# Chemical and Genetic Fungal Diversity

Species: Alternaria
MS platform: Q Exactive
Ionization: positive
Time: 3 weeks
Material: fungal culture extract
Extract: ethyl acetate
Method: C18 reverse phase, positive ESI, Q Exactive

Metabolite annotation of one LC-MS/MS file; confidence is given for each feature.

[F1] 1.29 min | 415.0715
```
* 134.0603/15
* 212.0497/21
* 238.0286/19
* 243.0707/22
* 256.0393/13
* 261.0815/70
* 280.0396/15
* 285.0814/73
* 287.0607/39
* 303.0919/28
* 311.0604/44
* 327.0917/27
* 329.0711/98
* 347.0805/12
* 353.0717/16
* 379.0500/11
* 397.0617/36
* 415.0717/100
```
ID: Formula C16H8F2N8O4 ([M+H]+), rings plus double bonds: 16. No structure assigned.
Peaks: 238.0286: C7H2F2N7O+ loss of C9H7NO3; 256.0393: C7H4F2N7O2+ loss of C9H5NO2; 280.0396: C9H4F2N7O2+ loss of C7H5NO2; 285.0814: C14H9F2N5+•; 287.0607: C11H5F2N8+ loss of C5H4O4; 311.0604: C13H5F2N8+ loss of C3H4O4; 327.0917: C14H9F2N8+ loss of C2O4; 329.0711: C13H7F2N8O+ loss of C3H2O3; 353.0717: C15H7F2N8O+ loss of CH2O3; 397.0617: C16H7F2N8O3+ loss of H2O; 415.0717: precursor

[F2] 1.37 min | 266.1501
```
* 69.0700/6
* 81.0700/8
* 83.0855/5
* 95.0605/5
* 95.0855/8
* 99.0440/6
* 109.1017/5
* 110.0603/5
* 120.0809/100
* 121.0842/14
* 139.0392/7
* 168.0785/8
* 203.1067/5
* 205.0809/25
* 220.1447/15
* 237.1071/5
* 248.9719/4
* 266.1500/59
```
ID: Level 4: C13H19N3O3 | [M+H]+.
Peaks: 69.0700: C5H9+ loss of C8H11N3O3; 81.0700: C6H9+ loss of C7H11N3O3; 83.0855: C6H11+ loss of C7H9N3O3; 95.0605: C5H7N2+ loss of C8H13NO3; 95.0855: C7H11+ loss of C6H9N3O3; 99.0440: C5H7O2+ loss of C8H13N3O; 109.1017: C8H13+ loss of C5H7N3O3; 110.0603: C6H8NO+ loss of C7H12N2O2; 120.0809: C8H10N+ loss of C5H10N2O3; 139.0392: C7H7O3+ loss of C6H13N3; 220.1447: C12H18N3O+ loss of CH2O2; 266.1500: precursor

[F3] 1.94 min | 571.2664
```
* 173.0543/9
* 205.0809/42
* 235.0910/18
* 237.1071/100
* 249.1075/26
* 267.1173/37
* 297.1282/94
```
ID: The ion is C18H36N12NaO8+.
Peaks: 205.0809: C6H10N6NaO+; 237.1071: C7H14N6NaO2+; 267.1173: C8H16N6NaO3+; 297.1282: C9H18N6NaO4+

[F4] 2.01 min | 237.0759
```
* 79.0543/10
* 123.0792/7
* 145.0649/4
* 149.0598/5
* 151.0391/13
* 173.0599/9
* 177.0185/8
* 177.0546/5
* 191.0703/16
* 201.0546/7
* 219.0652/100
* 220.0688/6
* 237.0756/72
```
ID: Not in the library, but it fragments like Citrinin (CC1=c2c(C)c(O)c(C(=O)O)c(O)c2=COC1C) offset by -14.0157 = -CH2. Ion C12H13O5+, neutral C12H12O5. Treat the relationship as a lead only.
Peaks: 145.0649: C10H9O+ loss of C2H4O4; 149.0598: C9H9O2+ loss of C3H4O3; 173.0599: C11H9O2+ loss of CH2O2 + H2O; 177.0185: C9H5O4+ loss of C3H8O; 177.0546: C10H9O3+ loss of C2H4O2; 191.0703: C11H11O3+ loss of CH2O2; 201.0546: C12H9O3+ loss of 2 H2O; 219.0652: C12H11O4+ loss of H2O; 237.0756: precursor

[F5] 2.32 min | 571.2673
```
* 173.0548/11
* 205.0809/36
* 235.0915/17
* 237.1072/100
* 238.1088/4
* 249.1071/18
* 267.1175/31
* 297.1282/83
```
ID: The ion is C18H36N12NaO8+.
Peaks: 205.0809: C6H10N6NaO+; 235.0915: C7H12N6NaO2+; 249.1071: C8H14N6NaO2+; 267.1175: C8H16N6NaO3+; 297.1282: C9H18N6NaO4+
